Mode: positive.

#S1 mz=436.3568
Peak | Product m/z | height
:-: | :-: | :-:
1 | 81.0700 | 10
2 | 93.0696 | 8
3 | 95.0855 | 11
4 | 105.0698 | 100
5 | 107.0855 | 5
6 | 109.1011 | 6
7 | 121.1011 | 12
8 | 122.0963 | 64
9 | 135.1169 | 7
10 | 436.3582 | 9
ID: C30H46NO+; most likely C30H45NO as [M+H]+. No structure assigned. Class: Fatty Acyls. Retention time: 426 s.

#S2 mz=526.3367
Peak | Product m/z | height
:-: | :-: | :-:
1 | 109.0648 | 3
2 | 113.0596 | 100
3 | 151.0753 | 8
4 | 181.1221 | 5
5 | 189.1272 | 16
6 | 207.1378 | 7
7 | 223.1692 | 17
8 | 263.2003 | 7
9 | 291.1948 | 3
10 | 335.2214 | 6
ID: Ion formula C28H48NO8+; adduct and structure open. Retention time: 382 s.

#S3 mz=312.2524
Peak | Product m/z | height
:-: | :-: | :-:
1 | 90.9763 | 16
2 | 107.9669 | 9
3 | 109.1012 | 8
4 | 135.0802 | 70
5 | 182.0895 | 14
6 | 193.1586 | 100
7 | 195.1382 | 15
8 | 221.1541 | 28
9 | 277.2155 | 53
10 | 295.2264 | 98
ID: Ion formula C18H34NO3+; adduct and structure open. Retention time: 335 s.

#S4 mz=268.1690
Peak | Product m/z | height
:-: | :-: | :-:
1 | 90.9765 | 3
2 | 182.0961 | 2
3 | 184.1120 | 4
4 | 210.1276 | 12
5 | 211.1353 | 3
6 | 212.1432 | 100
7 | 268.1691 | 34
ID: Ion formula C18H22NO+; adduct and structure open. Retention time: 333 s.

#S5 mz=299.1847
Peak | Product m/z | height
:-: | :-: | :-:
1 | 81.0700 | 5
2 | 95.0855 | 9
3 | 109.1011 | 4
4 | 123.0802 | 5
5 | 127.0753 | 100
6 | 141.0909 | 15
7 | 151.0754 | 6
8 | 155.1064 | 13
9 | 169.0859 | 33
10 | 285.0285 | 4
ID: Best ion formula, uncertain: C16H27O5+. This ion alone may not settle the call. Retention time: 329 s.

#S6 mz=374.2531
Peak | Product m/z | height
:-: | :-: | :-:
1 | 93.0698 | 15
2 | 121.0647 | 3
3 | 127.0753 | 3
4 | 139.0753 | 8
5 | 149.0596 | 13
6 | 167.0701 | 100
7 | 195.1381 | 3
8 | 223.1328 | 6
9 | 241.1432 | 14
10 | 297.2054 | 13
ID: C19H36NO6+; most likely C19H32O6 as [M+NH4]+. No structure assigned. Retention time: 340 s.

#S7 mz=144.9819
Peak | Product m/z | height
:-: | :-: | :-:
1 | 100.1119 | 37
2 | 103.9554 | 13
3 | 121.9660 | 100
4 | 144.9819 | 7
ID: Not annotated. Retention time: 390 s.

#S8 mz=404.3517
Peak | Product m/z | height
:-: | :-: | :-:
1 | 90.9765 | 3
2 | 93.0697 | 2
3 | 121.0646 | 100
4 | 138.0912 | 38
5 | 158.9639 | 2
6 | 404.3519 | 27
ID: C26H46NO2+; most likely C26H45NO2 as [M+H]+. No structure assigned. Class: Phenols. Retention time: 414 s.

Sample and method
Organism or sample type: Homo sapiens
Instrument: Q Exactive
Preparation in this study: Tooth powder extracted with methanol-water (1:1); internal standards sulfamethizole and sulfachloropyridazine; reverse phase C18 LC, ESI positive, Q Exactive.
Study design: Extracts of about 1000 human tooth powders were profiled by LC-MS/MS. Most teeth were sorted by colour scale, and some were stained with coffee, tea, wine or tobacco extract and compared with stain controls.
Extract: methanol-water (1:1)
Material: tooth powder
Method: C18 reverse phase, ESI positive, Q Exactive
Clinical group: no disease reported
Dataset: phase2 1000 teeth
Keywords: Teeth, Stains
